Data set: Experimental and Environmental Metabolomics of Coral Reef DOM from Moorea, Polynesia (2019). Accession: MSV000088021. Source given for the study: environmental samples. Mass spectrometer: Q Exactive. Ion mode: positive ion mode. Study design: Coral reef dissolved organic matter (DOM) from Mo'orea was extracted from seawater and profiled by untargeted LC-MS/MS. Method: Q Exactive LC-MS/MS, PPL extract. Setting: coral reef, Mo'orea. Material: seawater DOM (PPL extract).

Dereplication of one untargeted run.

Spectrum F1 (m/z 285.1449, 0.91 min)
# up to 5%
81.0701 [C6H9+]; 93.0697 [C7H9+]; 95.0491 [C6H7O+]; 107.0851 [C8H11+]; 109.0647 [C7H9O+]; 112.0754 [C6H10NO+]; 124.0755 [C7H10NO+]; 135.0804 [C9H11O+]; 138.0549 [C7H8NO2+]; 152.0702 [C8H10NO2+]; 193.0523; 195.1139 [C10H15N2O2+]; 221.0926 [C11H13N2O3+]; 224.1154 [C11H16N2O3+•]; 225.0877 [C10H13N2O4+]; 226.1314; 239.1398 [C12H19N2O3+]; 253.1178 [C12H17N2O4+]; 267.1361; 268.0818
# 5 to 20%
97.0285 [C5H5O2+]; 197.0925 [C9H13N2O3+]; 225.1239 [C11H17N2O3+]; 239.1031 [C11H15N2O4+]; 252.1105 [C12H16N2O4+•]; 267.0985; 270.1214 [C12H18N2O5+•]
# over 20%
285.1449 [precursor]
Call: C13H21N2O5+; most likely C13H20N2O5 as [M+H]+. No structure assigned. Class: Carboxylic acids and derivatives. Estimated probability 0.96.
Candidates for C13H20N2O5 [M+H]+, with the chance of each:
Palythene, CC=CNC1=C(OC)C(=NCC(=O)O)CC(O)(CO)C1 (31%)
none of these (69%)

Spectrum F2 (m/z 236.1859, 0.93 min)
# up to 5%
111.0443 [C6H7O2+]; 114.0912 [C6H12NO+]; 126.0553; 159.0660; 190.0847; 192.1013
# 5 to 20%
98.0965 [C6H12N+]; 116.1070 [C6H14NO+]; 218.0805; 218.1178; 218.1753 [C11H24NO3+]
# over 20%
156.1385 [C9H18NO+]; 174.1491 [C9H20NO2+]; 236.1854 [precursor]
Call: The ion is C11H26NO4+. Estimated probability 1.00.

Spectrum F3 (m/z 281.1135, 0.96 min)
# up to 5%
79.0542 [C6H7+]; 81.0700 [C6H9+]; 83.0496 [C5H7O+]; 95.0491 [C6H7O+]; 99.0442 [C5H7O2+]; 109.0650 [C7H9O+]; 110.0604 [C6H8NO+]; 111.0443 [C6H7O2+]; 119.0853 [C9H11+]; 147.0805 [C10H11O+]; 151.0864 [C8H11N2O+]; 161.0960 [C11H13O+]; 163.0752 [C10H11O2+]; 175.1112 [C12H15O+]; 176.0709 [C10H10NO2+]; 217.1210; 218.0813 [C12H12NO3+]; 219.1133 [C12H15N2O2+]; 221.0935; 237.0872 [C11H13N2O4+]; 237.1235 [C12H17N2O3+]; 263.0679; 264.0873 [C13H14NO5+]
# 5 to 20%
235.1088 [C12H15N2O3+]; 245.0938; 263.1029 [C13H15N2O4+]; 263.1367
# over 20%
281.1145 [precursor]
Call: The ion is C13H17N2O5+. Estimated probability 0.98.

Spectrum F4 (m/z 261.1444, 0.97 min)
# 5 to 20%
84.0446 [C4H6NO+]; 95.0493 [C6H7O+]; 110.0600 [C6H8NO+]; 111.0441 [C6H7O2+]; 112.0757 [C6H10NO+]; 124.0755 [C7H10NO+]; 148.0604 [C5H10NO4+]; 152.0710 [C8H10NO2+]; 172.0423; 173.0938; 183.1133 [C9H15N2O2+]; 187.1115; 199.1091; 201.0889; 202.1078 [C9H16NO4+]; 217.1345; 225.1249; 243.1115; 244.0987
# over 20%
86.0966 [C5H12N+]; 139.0866 [C7H11N2O+]; 140.0707 [C7H10NO2+]; 163.0867 [C9H11N2O+]; 181.0972 [C9H13N2O2+]; 201.1235 [C9H17N2O3+]; 219.1342 [C9H19N2O4+]; 243.1342 [C11H19N2O4+]; 261.1460 [precursor]
Call: C11H21N2O5+; most likely C11H20N2O5 as [M+H]+. No structure assigned. Class: Carboxylic acids and derivatives. Estimated probability 0.97.

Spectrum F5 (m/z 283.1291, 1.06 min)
# up to 5%
95.0492 [C6H7O+]; 95.0858 [C7H11+]; 109.0651 [C7H9O+]; 119.0859 [C9H11+]; 123.0806 [C8H11O+]; 133.0859 [C6H13O3+]; 135.0802 [C9H11O+]; 147.0809 [C10H11O+]; 159.0807 [C11H11O+]; 163.0755 [C10H11O2+]; 176.1075 [C11H14NO+]; 178.0867 [C10H12NO2+]; 193.0980 [C10H13N2O2+]; 194.0815 [C10H12NO3+]; 237.1252
# 5 to 20%
89.0598 [C4H9O2+]; 99.0442 [C5H7O2+]; 151.0870 [C8H11N2O+]; 219.0786; 220.0979 [C12H14NO3+]; 221.0935; 221.1287 [C12H17N2O2+]; 237.0882; 247.1112; 265.0827; 266.1056
# over 20%
265.1189 [C13H17N2O4+]; 283.1302 [precursor]
Call: The ion is C13H19N2O5+. Estimated probability 0.91.
